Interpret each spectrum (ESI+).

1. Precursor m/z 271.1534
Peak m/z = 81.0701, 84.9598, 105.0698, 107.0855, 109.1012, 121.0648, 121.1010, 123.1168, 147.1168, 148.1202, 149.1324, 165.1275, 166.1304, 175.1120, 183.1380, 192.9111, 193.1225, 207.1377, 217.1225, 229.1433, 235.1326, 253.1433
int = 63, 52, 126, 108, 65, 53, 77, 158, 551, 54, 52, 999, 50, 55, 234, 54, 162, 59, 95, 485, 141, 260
ion = C6H9+, -, C8H9+, C8H11+, C8H13+, C8H9O+, C9H13+, C9H15+, C11H15+, -, C11H17+, C11H17O+, -, C12H15O+ (C2H8O4 lost), C11H19O2+ (C3H4O3 lost), -, C12H17O2+ (C2H6O3 lost), C13H19O2+ (CH2O2 + H2O lost), C14H17O2+ (3 H2O lost), C12H21O4+ (C2H2O lost), C14H19O3+ (2 H2O lost), C14H21O4+ (H2O lost)
Annotation: Ion formula C14H23O5+; adduct and structure open. (p = 1.00). It comes off at 3.8 min.

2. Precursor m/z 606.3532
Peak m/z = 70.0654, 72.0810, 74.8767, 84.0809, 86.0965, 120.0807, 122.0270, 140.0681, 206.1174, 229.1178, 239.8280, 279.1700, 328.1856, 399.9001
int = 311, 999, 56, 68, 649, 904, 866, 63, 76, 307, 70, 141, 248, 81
ion = C4H8N+, C4H10N+, -, C5H10N+, C5H12N+, C8H10N+, -, -, C12H16NO2+, C10H17N2O4+, -, C15H23N2O3+, C15H26N3O5+, -
Annotation: C30H48N5O8+; most likely C30H47N5O8 as [M+H]+. No structure assigned. Class: Polypeptides. (p = 0.94). It comes off at 3.8 min.

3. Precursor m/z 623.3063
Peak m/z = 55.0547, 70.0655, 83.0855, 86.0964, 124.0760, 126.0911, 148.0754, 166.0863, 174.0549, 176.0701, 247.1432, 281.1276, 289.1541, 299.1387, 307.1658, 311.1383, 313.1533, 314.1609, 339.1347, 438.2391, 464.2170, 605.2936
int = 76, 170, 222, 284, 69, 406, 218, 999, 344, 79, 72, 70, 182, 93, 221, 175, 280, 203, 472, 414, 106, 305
ion = C4H7+, C4H8N+, C6H11+, C5H12N+, C7H10NO+, C7H12NO+, C9H10NO+, C9H12NO2+, C10H8NO2+, C10H10NO2+, C14H19N2O2+, C17H17N2O2+, C16H21N2O3+, C17H19N2O3+, C16H23N2O4+, C18H19N2O3+, C18H21N2O3+, C15H24NO6+, C19H19N2O4+, C25H32N3O4+, C26H30N3O5+, -
Annotation: C33H43N4O8+; most likely C33H42N4O8 as [M+H]+. No structure assigned. Class: Tetrapyrroles and derivatives. (p = 0.91). It comes off at 3.8 min.

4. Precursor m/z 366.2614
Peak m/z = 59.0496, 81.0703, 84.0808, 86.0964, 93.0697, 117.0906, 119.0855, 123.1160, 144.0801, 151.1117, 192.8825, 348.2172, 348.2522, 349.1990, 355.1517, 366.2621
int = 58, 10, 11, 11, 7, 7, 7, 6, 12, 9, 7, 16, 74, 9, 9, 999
ion = C3H7O+, C6H9+, C5H10N+, C5H12N+, C7H9+, C6H13O2+, C9H11+, C9H15+, C10H10N+, C10H15O+, -, -, C19H35NNaO3+ (H2O lost), -, -, precursor
Annotation: C19H37NNaO4+; most likely C19H37NO4 as [M+Na]+. No structure assigned. This ion alone may not settle the call. (p = 0.92). It comes off at 3.9 min.

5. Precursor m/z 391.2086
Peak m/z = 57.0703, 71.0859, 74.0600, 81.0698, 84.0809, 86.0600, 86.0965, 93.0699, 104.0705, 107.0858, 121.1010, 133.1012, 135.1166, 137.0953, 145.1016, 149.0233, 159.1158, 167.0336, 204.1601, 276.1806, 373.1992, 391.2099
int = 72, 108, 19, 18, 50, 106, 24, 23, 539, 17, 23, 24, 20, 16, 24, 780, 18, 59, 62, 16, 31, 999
ion = C4H9+, C5H11+, -, -, -, -, -, -, -, -, -, -, -, -, -, C8H5O3+, -, C8H7O4+, -, -, -, precursor
Annotation: C20H32NaO6+; most likely C20H32O6 as [M+Na]+. No structure assigned. (p = 0.94). It comes off at 3.9 min.

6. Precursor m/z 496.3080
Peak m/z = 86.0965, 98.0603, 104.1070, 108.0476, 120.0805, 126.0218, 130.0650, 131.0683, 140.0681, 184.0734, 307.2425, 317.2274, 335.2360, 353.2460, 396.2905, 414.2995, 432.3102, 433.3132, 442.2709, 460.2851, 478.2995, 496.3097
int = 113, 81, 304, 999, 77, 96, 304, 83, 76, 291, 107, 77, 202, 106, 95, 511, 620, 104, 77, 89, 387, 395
ion = C5H12N+, C5H8NO+, C5H14NO+, C3H10NOS+, C8H10N+, C2H8NO3S+, C9H8N+, -, -, C9H12O4+•, -, C24H29+, C24H31O+, C24H33O2+, C26H38NO2+, C26H40NO3+ (CH6O2S lost), C26H42NO4+ (CH4OS lost), -, -, -, C27H44NO4S+ (H2O lost), precursor
Annotation: Ion formula C27H46NO5S+; adduct and structure open. Class: Steroids and steroid derivatives. (p = 0.99). It comes off at 4.1 min.

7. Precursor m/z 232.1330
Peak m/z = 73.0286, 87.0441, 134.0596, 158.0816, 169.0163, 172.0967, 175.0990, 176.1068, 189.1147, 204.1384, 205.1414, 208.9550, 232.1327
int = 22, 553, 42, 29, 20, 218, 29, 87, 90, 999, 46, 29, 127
ion = -, C4H7O2+, C8H8NO+ (C6H10O lost), -, -, -, -, C11H14NO+ (C3H4O lost), -, C13H18NO+ (CO lost), -, -, precursor
Annotation: Ion formula C14H18NO2+; adduct and structure open. (p = 0.99). It comes off at 4.1 min.

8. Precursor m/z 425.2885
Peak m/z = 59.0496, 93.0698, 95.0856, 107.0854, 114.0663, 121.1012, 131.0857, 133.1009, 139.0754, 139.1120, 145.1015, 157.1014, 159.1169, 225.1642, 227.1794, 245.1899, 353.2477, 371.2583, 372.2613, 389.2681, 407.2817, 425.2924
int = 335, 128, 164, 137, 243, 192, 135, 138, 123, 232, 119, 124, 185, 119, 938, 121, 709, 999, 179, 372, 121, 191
ion = C3H7O+, C7H9+, C7H11+, C8H11+, -, C9H13+, C10H11+, C10H13+, C8H11O2+, C9H15O+, C11H13+, C12H13+, C12H15+, C17H21+, C17H23+, C17H25O+, C24H33O2+ (H8O4 lost), C24H35O3+ (3 H2O lost), -, C24H37O4+ (2 H2O lost), -, precursor
Annotation: Ion formula C24H41O6+; adduct and structure open. Class: Steroids and steroid derivatives. (p = 1.00). It comes off at 4.2 min.

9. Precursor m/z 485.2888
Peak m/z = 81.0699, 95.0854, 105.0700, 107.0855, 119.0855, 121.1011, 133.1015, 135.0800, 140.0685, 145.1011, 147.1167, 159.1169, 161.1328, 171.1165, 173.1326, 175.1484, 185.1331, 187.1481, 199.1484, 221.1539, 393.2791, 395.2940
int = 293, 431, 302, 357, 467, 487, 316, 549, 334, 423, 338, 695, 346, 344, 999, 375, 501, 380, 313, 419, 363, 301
ion = C6H9+, C7H11+, C8H9+, C8H11+, C9H11+, C9H13+, C10H13+, C9H11O+, -, C11H13+, C11H15+, C12H15+, C12H17+, C13H15+, C13H17+, C13H19+, C14H17+, C14H19+, C15H19+, C14H21O2+, C27H37O2+ (C2H4O4 lost), C27H39O2+ (C2H2O4 lost)
Annotation: Ion formula C29H41O6+; adduct and structure open. (p = 0.98). It comes off at 4.3 min.

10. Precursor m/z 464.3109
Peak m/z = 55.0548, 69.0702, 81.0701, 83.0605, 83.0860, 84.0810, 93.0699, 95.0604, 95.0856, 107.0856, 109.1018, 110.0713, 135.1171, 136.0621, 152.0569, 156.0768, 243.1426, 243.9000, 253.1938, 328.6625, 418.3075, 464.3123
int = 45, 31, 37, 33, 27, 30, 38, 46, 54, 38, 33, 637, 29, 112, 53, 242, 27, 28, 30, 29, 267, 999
ion = C4H7+, C5H9+, C6H9+, C4H7N2+, C6H11+, C5H10N+, C7H9+, C5H7N2+, C7H11+, C8H11+, C8H13+, C5H8N3+, C10H15+, -, -, C6H10N3O2+, -, -, -, -, C24H40N3O3+ (CH2O2 lost), precursor
Annotation: Ion formula C25H42N3O5+; adduct and structure open. Class: Carboxylic acids and derivatives. (p = 0.98). It comes off at 4.4 min.

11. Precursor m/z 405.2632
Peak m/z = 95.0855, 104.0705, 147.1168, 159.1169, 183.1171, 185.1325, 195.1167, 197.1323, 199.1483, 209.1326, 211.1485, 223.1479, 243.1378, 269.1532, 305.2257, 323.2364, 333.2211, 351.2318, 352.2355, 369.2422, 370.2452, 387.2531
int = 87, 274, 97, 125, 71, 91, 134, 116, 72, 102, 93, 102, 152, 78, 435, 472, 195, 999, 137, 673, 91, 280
ion = -, -, C11H15+, C12H15+, C14H15+, C14H17+, C15H15+, C15H17+, C15H19+, C16H17+, C16H19+, -, C16H19O2+, -, C23H29+, C23H31O+ (CH6O4 lost), C24H29O+ (H8O4 lost), C24H31O2+ (3 H2O lost), -, C24H33O3+ (2 H2O lost), -, C24H35O4+ (H2O lost)
Annotation: [M+H]+ of 3a-7,12-diketo-cholanic-acid (C24H36O5); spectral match. CC(CCC(=O)O)C1CCC2C3C(=O)CC4CC(O)CCC4(C)C3CC(=O)C12C. Compound class: Steroids and steroid derivatives. It comes off at 4.4 min.

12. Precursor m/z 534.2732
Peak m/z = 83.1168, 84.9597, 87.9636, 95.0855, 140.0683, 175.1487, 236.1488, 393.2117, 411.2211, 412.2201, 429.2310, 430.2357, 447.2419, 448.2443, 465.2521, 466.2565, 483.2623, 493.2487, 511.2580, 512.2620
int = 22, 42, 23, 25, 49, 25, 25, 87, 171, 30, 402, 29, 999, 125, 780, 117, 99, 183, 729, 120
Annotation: No confident match or formula. It comes off at 4.6 min.

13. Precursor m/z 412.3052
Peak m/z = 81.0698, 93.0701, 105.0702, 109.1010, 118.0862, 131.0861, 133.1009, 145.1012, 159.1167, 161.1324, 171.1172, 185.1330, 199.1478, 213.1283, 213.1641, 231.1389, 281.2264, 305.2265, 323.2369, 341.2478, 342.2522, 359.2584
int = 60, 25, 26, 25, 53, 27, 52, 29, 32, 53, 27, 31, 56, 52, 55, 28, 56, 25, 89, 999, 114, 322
ion = C6H9+, -, -, -, -, -, C10H13+, -, -, C12H17+, -, -, C15H19+, C15H17O+, C16H21+, -, C21H29+, -, C23H31O+ (H11NO4 lost), C23H33O2+ (H9NO3 lost), -, C23H35O3+ (2 H2O + NH3 lost)
Annotation: Ion formula C23H42NO5+; adduct and structure open. Class: Steroids and steroid derivatives. (p = 1.00). It comes off at 4.6 min.

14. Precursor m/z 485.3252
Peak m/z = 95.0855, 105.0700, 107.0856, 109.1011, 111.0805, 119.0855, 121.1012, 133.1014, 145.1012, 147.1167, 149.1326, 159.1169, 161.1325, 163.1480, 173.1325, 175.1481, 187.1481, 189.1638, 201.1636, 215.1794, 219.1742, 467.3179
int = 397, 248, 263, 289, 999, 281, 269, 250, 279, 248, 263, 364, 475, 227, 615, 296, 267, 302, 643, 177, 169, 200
ion = C7H11+, C8H9+, C8H11+, C8H13+, C7H11O+, C9H11+, C9H13+, C10H13+, C11H13+, C11H15+, C11H17+, C12H15+, C12H17+, C12H19+, C13H17+, C13H19+, C14H19+, C14H21+, C15H21+, C16H23+, C15H23O+, -
Annotation: C30H45O5+; most likely C30H44O5 as [M+H]+. No structure assigned. Class: Prenol lipids. (p = 0.83). It comes off at 4.6 min.

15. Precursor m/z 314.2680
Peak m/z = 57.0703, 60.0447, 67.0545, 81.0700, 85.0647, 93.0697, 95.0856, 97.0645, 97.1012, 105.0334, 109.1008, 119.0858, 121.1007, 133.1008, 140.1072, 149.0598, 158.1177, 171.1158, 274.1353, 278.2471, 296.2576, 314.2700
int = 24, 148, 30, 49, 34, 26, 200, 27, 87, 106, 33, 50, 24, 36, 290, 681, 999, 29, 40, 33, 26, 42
ion = -, C2H6NO+, -, C6H9+, -, -, C7H11+, -, C7H13+, C7H5O+, -, C9H11+, -, -, C8H14NO+, -, C8H16NO2+, -, -, -, -, precursor
Annotation: Best ion formula, uncertain: C18H36NO3+. (p = 0.73). It comes off at 4.7 min.

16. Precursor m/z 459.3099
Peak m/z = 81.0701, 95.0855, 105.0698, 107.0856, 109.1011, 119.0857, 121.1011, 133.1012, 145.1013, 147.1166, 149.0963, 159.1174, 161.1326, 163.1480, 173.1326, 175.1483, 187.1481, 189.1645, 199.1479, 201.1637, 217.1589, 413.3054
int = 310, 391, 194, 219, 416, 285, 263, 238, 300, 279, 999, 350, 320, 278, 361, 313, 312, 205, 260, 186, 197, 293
ion = C6H9+, C7H11+, C8H9+, C8H11+, C8H13+, C9H11+, C9H13+, C10H13+, C11H13+, C11H15+, C10H13O+, C12H15+, C12H17+, C12H19+, C13H17+, C13H19+, C14H19+, C14H21+, C15H19+, C15H21+, C15H21O+, C27H41O3+ (CH2O2 lost)
Annotation: Ion formula C28H43O5+; adduct and structure open. (p = 1.00). It comes off at 4.7 min.

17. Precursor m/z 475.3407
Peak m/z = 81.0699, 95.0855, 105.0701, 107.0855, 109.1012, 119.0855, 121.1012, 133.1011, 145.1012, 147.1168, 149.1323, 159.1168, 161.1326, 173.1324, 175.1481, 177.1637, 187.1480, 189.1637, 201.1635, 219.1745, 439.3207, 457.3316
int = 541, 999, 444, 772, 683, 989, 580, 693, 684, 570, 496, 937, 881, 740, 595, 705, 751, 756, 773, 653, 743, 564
ion = C6H9+, C7H11+, C8H9+, C8H11+, C8H13+, C9H11+, C9H13+, C10H13+, C11H13+, C11H15+, C11H17+, C12H15+, C12H17+, C13H17+, C13H19+, C13H21+, C14H19+, C14H21+, C15H21+, C15H23O+, C29H43O3+ (2 H2O lost), C29H45O4+ (H2O lost)
Annotation: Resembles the [M+H]+ spectrum of Platanic acid (CC(=O)C1CCC2(C(=O)O)CCC3(C)C(CCC4C5(C)CCC(O)C(C)(C)C5CCC43C)C12, m/z 459.3469); the precursor differs by +O. That gives C29H46O5 ([M+H]+). Probably an extra oxygen (hydroxylated or oxidized form); the site is not known. Treat the relationship as a lead only. It comes off at 4.8 min.

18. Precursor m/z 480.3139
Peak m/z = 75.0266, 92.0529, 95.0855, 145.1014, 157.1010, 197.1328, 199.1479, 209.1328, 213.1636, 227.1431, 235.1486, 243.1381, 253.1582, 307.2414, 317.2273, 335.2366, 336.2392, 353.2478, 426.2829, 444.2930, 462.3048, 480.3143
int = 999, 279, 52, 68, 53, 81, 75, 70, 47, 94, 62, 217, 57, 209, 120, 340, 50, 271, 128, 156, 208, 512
ion = C3H7S+, C3H10NS+, C7H11+, C11H13+, C12H13+, C15H17+, C15H19+, C16H17+, C16H21+, C16H19O+, -, C16H19O2+, -, -, C24H29+, C24H31O+, -, C24H33O2+, -, C27H42NO2S+ (2 H2O lost), C27H44NO3S+ (H2O lost), precursor
Annotation: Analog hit: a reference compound | CSCCNC1CCC2(C)C(C1)CC(O)C1C2CC(O)C2(C)C(C(C)CCC(=O)O)CCC12 | [M+H]+ | delta -2.0157 | -H2. That gives C27H45NO4S ([M+H]+). The scaffold is a hypothesis. It comes off at 4.8 min.

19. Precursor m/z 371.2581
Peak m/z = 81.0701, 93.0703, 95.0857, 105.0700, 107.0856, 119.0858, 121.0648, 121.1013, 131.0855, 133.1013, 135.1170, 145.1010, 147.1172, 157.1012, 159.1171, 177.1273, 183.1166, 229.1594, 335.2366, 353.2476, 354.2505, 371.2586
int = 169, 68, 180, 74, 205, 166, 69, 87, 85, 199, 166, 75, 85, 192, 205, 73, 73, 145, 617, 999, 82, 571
ion = C6H9+, C7H9+, C7H11+, C8H9+, C8H11+, C9H11+, -, C9H13+, C10H11+, C10H13+, C10H15+, C11H13+, C11H15+, C12H13+, C12H15+, C12H17O+, C14H15+, C16H21O+, C24H31O+ (2 H2O lost), C24H33O2+ (H2O lost), -, precursor
Annotation: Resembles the [M+H-H2O]+ spectrum of Hyodeoxycholic acid (CC(CCC(=O)O)C1CCC2C3CC(O)C4CC(O)CCC4(C)C3CCC12C, m/z 375.2894); the precursor differs by -H4. Ion formula C24H35O3+. Treat the relationship as a lead only. It comes off at 4.9 min.

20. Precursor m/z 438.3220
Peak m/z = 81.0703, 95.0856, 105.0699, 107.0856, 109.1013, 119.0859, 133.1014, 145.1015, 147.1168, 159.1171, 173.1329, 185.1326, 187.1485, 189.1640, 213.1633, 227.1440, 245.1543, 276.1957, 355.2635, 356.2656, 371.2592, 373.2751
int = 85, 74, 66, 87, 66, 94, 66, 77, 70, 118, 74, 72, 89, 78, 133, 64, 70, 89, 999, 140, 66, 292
ion = C6H9+, C7H11+, C8H9+, C8H11+, C8H13+, C9H11+, C10H13+, C11H13+, C11H15+, C12H15+, C13H17+, C14H17+, C14H19+, -, C16H21+, C16H19O+, -, C17H26NO2+, C24H35O2+ (CH9NO3 lost), -, -, C24H37O3+ (CH7NO2 lost)
Annotation: Level 3: related to the [M+H]+ ion of Muricholic acid, CC(CCC(=O)O)C1CCC2C3C(O)C(O)C4CC(O)CCC4(C)C3CCC12C, with +CH3N (+29.0265 Da). Formula C25H43NO5, [M+H]+. The scaffold is a hypothesis. It comes off at 5.0 min.

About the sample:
Sample origin: Mus musculus
Mass spectrometer: Q Exactive
Preparation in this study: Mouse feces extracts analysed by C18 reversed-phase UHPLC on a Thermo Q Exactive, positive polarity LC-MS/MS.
Medium: normal chow diet
Genotype: ob/ob leptin-deficient
Material: feces
Data set: SEED - Fpr1
